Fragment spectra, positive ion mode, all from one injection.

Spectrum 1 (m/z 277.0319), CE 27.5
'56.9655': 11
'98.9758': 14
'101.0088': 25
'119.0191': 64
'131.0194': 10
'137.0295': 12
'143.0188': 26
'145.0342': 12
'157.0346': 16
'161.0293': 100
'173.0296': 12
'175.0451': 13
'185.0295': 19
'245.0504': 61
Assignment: Unknown.

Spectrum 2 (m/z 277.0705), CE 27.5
'91.0532': 6
'119.0477': 7
'128.0620': 9
'129.0682': 20
'157.0646': 18 "C11H9O+"
'175.0752': 7 "C11H11O2+"
'185.0596': 14 "C12H9O2+ (C2H4O4 lost)"
'213.0545': 18 "C13H9O3+ (CH2O2 + H2O lost)"
'216.0413': 8
'231.0652': 6 "C13H11O4+ (CH2O2 lost)"
'241.0496': 6 "C14H9O4+ (2 H2O lost)"
'259.0600': 100 "C14H11O5+ (H2O lost)"
'262.0429': 7
'277.0708': 79 "precursor"
Assignment: Likely formula C14H12O6 ([M+H]+, ion C14H13O6+). Estimated probability 0.95.

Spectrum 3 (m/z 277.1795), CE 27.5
'81.0705': 79 "C6H9+"
'95.0860': 78 "C7H11+"
'105.0702': 65 "C8H9+"
'109.0651': 58 "C7H9O+"
'109.1015': 37 "C8H13+"
'119.0857': 48 "C9H11+"
'123.0806': 65 "C8H11O+"
'133.1013': 43 "C10H13+"
'145.1012': 87 "C11H13+"
'157.1012': 67 "C12H13+"
'161.0960': 80 "C11H13O+"
'199.1480': 100 "C15H19+ (C2H6O3 lost)"
'217.1586': 95 "C15H21O+ (C2H4O2 lost)"
'277.1798': 80 "precursor"
Assignment: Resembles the [M+H]+ spectrum of 1,7,7-Trimethyl-1,2,3,3a,5a,6,7,8-Octahydrocyclopenta[c]pentalene-4-Carboxylic Acid (CC1CCC2C(C(=O)O)=CC3CC(C)(C)CC132, m/z 235.1693); the precursor differs by +C2H2O. 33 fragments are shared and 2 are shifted. That gives C17H24O3 ([M+H]+). Most simply an acetyl group added, position undetermined. The formula is firmer than the structure.

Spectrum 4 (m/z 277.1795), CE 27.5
'81.0705': 11 "C6H9+"
'93.0704': 12 "C7H9+"
'105.0703': 15 "C8H9+"
'107.0859': 11 "C8H11+"
'119.0857': 22 "C9H11+"
'131.0855': 12 "C10H11+"
'133.1010': 13 "C10H13+"
'147.0803': 11 "C10H11O+"
'149.0959': 27 "C10H13O+"
'161.0959': 29 "C11H13O+"
'163.1117': 23 "C11H15O+"
'217.1583': 34 "C15H21O+ (C2H4O2 lost)"
'235.1690': 11 "C15H23O2+ (C2H2O lost)"
'277.1795': 100 "precursor"
Assignment: Composition C17H25O3+; not identified further. Estimated probability 1.00.

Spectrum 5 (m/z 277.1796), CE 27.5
'81.0705': 37 "C6H9+"
'93.0703': 44 "C7H9+"
'105.0703': 43 "C8H9+"
'107.0858': 32 "C8H11+"
'109.1014': 32 "C8H13+"
'119.0856': 42 "C9H11+"
'143.0855': 44 "C11H11+"
'145.1010': 48 "C11H13+"
'157.1013': 77 "C12H13+"
'159.1168': 36 "C12H15+"
'171.1167': 32 "C13H15+"
'199.1481': 100 "C15H19+ (C2H6O3 lost)"
'217.1587': 67 "C15H21O+ (C2H4O2 lost)"
'277.1802': 68 "precursor"
Assignment: Composition C17H25O3+; not identified further. Estimated probability 1.00.

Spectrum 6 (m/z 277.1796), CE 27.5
'81.0704': 10 "C6H9+"
'93.0703': 9 "C7H9+"
'105.0702': 17 "C8H9+"
'119.0857': 14 "C9H11+"
'133.1012': 12 "C10H13+"
'145.1011': 9 "C11H13+"
'147.0804': 12 "C10H11O+"
'147.1168': 11 "C11H15+"
'157.1012': 10 "C12H13+"
'161.0960': 15 "C11H13O+"
'163.1117': 19 "C11H15O+"
'175.1117': 28 "C12H15O+"
'217.1586': 14 "C15H21O+ (C2H4O2 lost)"
'277.1796': 100 "precursor"
Assignment: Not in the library, but it fragments like 1,7,7-Trimethyl-1,2,3,3a,5a,6,7,8-Octahydrocyclopenta[c]pentalene-4-Carboxylic Acid (CC1CCC2C(C(=O)O)=CC3CC(C)(C)CC132) offset by +42.0106 = +C2H2O. (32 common, 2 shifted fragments) That gives C17H24O3 ([M+H]+). Treat the relationship as a lead only.

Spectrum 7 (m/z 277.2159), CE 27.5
'57.0707': 46 "C4H9+"
'67.0549': 12 "C5H7+"
'79.0548': 19 "C6H7+"
'81.0704': 17 "C6H9+"
'91.0547': 11 "C7H7+"
'93.0703': 29 "C7H9+"
'95.0860': 14 "C7H11+"
'105.0702': 9 "C8H9+"
'107.0858': 16 "C8H11+"
'121.1013': 12 "C9H13+"
'135.1167': 14 "C10H15+"
'179.1066': 26 "C11H15O2+ (C7H14 lost)"
'235.1690': 100 "C15H23O2+ (C3H6 lost)"
'277.2153': 28 "precursor"
Assignment: Composition C18H29O2+; not identified further. Estimated probability 1.00.

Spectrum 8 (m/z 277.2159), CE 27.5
'55.0551': 23 "C4H7+"
'67.0550': 37 "C5H7+"
'79.0549': 73 "C6H7+"
'81.0705': 47 "C6H9+"
'91.0547': 30 "C7H7+"
'93.0703': 100 "C7H9+"
'95.0860': 35 "C7H11+"
'105.0702': 22 "C8H9+"
'107.0859': 55 "C8H11+"
'121.1013': 50 "C9H13+"
'133.1012': 18 "C10H13+"
'135.1168': 50 "C10H15+"
'149.1325': 24 "C11H17+"
'277.2159': 96 "precursor"
Assignment: Composition C18H29O2+; not identified further. Estimated probability 1.00.

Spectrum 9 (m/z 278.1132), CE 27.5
'146.0599': 63 "C9H8NO+"
'149.0234': 39 "C8H5O3+"
'169.0761': 35 "C11H9N2+"
'173.0711': 44 "C10H9N2O+"
'187.0866': 40 "C11H11N2O+ (C2H5NO3 lost)"
'189.0657': 26 "C10H9N2O2+ (C3H7NO2 lost)"
'197.0708': 40 "C12H9N2O+ (CH7NO3 lost)"
'214.0974': 50 "C12H12N3O+ (CH2O2 + H2O lost)"
'215.0816': 34 "C12H11N2O2+ (CH5NO2 lost)"
'219.0766': 30 "C11H11N2O3+ (C2H5NO lost)"
'232.1080': 82 "C12H14N3O2+ (CH2O2 lost)"
'260.1028': 38 "C13H14N3O3+ (H2O lost)"
'261.0869': 44 "C13H13N2O4+ (NH3 lost)"
'278.1134': 100 "precursor"
Assignment: Composition C13H16N3O4+; not identified further. Estimated probability 0.99.

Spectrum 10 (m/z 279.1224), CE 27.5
'57.0706': 11 "C4H9+"
'91.0547': 11 "C7H7+"
'147.0440': 9 "C9H7O2+"
'149.0232': 78 "C8H5O3+"
'165.0179': 10 "C8H5O4+"
'173.0958': 9 "C12H13O+"
'187.0752': 9 "C12H11O2+ (C3H8O3 lost)"
'201.0906': 11 "C13H13O2+ (C2H6O3 lost)"
'215.0704': 10 "C13H11O3+ (C2H8O2 lost)"
'217.0858': 19 "C13H13O3+ (C2H6O2 lost)"
'229.0859': 10 "C14H13O3+ (CH6O2 lost)"
'249.0755': 10 "C13H13O5+ (C2H6 lost)"
'261.1118': 16 "C15H17O4+ (H2O lost)"
'279.1222': 100 "precursor"
Assignment: Likely formula C15H18O5 ([M+H]+, ion C15H19O5+). Estimated probability 0.70.

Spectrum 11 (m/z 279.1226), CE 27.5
'57.0706': 14 "C4H9+"
'79.0548': 18 "C6H7+"
'105.0702': 15 "C8H9+"
'107.0495': 28 "C7H7O+"
'110.0366': 15 "C6H6O2+•"
'145.1010': 16 "C11H13+"
'149.0233': 100 "C8H5O3+"
'153.0546': 27 "C8H9O3+"
'173.0960': 27 "C12H13O+"
'201.0909': 31 "C13H13O2+ (C2H6O3 lost)"
'229.0857': 45 "C14H13O3+ (CH6O2 lost)"
'233.1169': 16 "C14H17O3+ (CH2O2 lost)"
'261.1120': 64 "C15H17O4+ (H2O lost)"
'279.1229': 35 "precursor"
Assignment: Likely formula C15H18O5 ([M+H]+, ion C15H19O5+). Estimated probability 0.92.

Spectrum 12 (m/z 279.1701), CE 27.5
'69.0706': 12 "C5H9+"
'86.0970': 100 "C5H12N+"
'120.0810': 12 "C8H10N+"
'149.0233': 13 "C8H5O3+"
'166.0863': 5 "C9H12NO2+"
'233.0809': 3
'279.1701': 2 "precursor"
Assignment: Likely formula C15H22N2O3 ([M+H]+, ion C15H23N2O3+). Estimated probability 1.00.
Ranked candidates for C15H22N2O3 [M+H]+: H-Ile-Phe, CCC(C)C(N)C(=O)NC(Cc1ccccc1)C(=O)O: 17%; H-Leu-Phe-OH, CC(C)CC(N)C(=O)NC(Cc1ccccc1)C(=O)O: 6%; other: 77%

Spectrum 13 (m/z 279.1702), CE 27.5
'57.0707': 2
'86.0970': 9 "C5H12N+"
'103.0546': 6 "C8H7+"
'120.0809': 100 "C8H10N+"
'132.1020': 3 "C6H14NO2+"
'135.0078': 2
'149.0233': 20
'207.0291': 6
'233.1656': 2 "C14H21N2O+ (CH2O2 lost)"
'279.1694': 3 "precursor"
Assignment: C15H22N2O3, [M+H]+: H-Phe-Leu-OH or an isomer (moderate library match). CC(C)CC(NC(=O)C(N)Cc1ccccc1)C(=O)O Alternative with the same formula: Phenylalanylisoleucine (CCC(C)C(NC(=O)C(N)Cc1ccccc1)C(=O)O).

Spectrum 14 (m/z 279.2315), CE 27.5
'55.0550': 7 "C4H7+"
'67.0550': 98 "C5H7+"
'69.0706': 8 "C5H9+"
'79.0548': 10 "C6H7+"
'81.0705': 100 "C6H9+"
'83.0862': 5 "C6H11+"
'93.0703': 7 "C7H9+"
'95.0860': 73 "C7H11+"
'107.0857': 6 "C8H11+"
'109.1014': 47 "C8H13+"
'121.1013': 5 "C9H13+"
'123.1169': 29 "C9H15+"
'137.1324': 11 "C10H17+"
'279.2316': 32 "precursor"
Assignment: Composition C18H31O2+; not identified further. Estimated probability 1.00.

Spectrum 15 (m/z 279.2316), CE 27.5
'55.0550': 9 "C4H7+"
'67.0550': 98 "C5H7+"
'69.0706': 10 "C5H9+"
'79.0549': 14 "C6H7+"
'81.0705': 100 "C6H9+"
'93.0703': 14 "C7H9+"
'95.0860': 88 "C7H11+"
'107.0858': 11 "C8H11+"
'109.1014': 50 "C8H13+"
'121.1012': 9 "C9H13+"
'123.1169': 27 "C9H15+"
'137.1324': 11 "C10H17+"
'149.0233': 12
'279.2316': 44 "precursor"
Assignment: Composition C18H31O2+; not identified further. Estimated probability 1.00.

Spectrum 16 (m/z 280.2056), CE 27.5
'79.0548': 9 "C6H7+"
'103.0546': 6 "C8H7+"
'105.0701': 100 "C8H9+"
'176.1432': 5 "C12H18N+"
'280.2056': 87 "precursor"
Assignment: Composition C20H26N+; not identified further. Estimated probability 0.99.

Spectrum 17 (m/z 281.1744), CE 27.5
'55.0551': 38 "C4H7+"
'67.0550': 88 "C5H7+"
'79.0549': 100 "C6H7+"
'81.0705': 71 "C6H9+"
'83.0497': 32 "C5H7O+"
'91.0547': 72 "C7H7+"
'93.0703': 74 "C7H9+"
'95.0860': 45 "C7H11+"
'105.0702': 54 "C8H9+"
'107.0495': 40 "C7H7O+"
'119.0857': 38 "C9H11+"
'147.1167': 38 "C11H15+"
'263.0911': 37
'281.1740': 35 "precursor"
Assignment: Composition C16H25O4+; not identified further. Estimated probability 1.00.

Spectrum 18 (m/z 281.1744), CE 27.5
'67.0550': 79 "C5H7+"
'79.0548': 100 "C6H7+"
'81.0704': 69 "C6H9+"
'91.0547': 75 "C7H7+"
'93.0703': 69 "C7H9+"
'95.0860': 49 "C7H11+"
'105.0702': 63 "C8H9+"
'107.0495': 48 "C7H7O+"
'119.0857': 38 "C9H11+"
'129.0699': 35 "C10H9+"
'147.1167': 33 "C11H15+"
'203.0698': 36
'213.0543': 56
'263.0911': 86
Assignment: Composition C16H25O4+; not identified further. Estimated probability 1.00.

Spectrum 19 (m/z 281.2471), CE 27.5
'55.0550': 51 "C4H7+"
'57.0707': 50 "C4H9+"
'67.0549': 57 "C5H7+"
'69.0706': 100 "C5H9+"
'81.0705': 81 "C6H9+"
'83.0861': 81 "C6H11+"
'93.0703': 45 "C7H9+"
'95.0860': 83 "C7H11+"
'97.1017': 56 "C7H13+"
'107.0856': 31 "C8H11+"
'109.1015': 54 "C8H13+"
'133.1010': 32 "C10H13+"
'245.2266': 59 "C18H29+ (2 H2O lost)"
'263.2371': 31 "C18H31O+ (H2O lost)"
Assignment: Composition C18H33O2+; not identified further. Estimated probability 1.00.

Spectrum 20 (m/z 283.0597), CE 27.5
'55.0187': 4 "C3H3O+"
'67.0549': 1
'68.9977': 2 "C3HO2+"
'81.0342': 1
'81.0705': 1
'93.0704': 1
'97.0288': 1
'119.0494': 3 "C8H7O+"
'121.0285': 9 "C7H5O2+"
'137.0232': 2 "C7H5O3+"
'141.0181': 9 "C6H5O4+"
'165.0182': 34 "C8H5O4+"
'183.0287': 29 "C8H7O5+"
'283.0597': 100 "precursor"
Assignment: Tentative composition C16H11O5+. Estimated probability 0.68.

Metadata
Source given for the study: Cyperus rotundus
MS platform: Q Exactive
Study: Reference metabolome of Cyperus rotundus, several tissues, redundant spectra removed
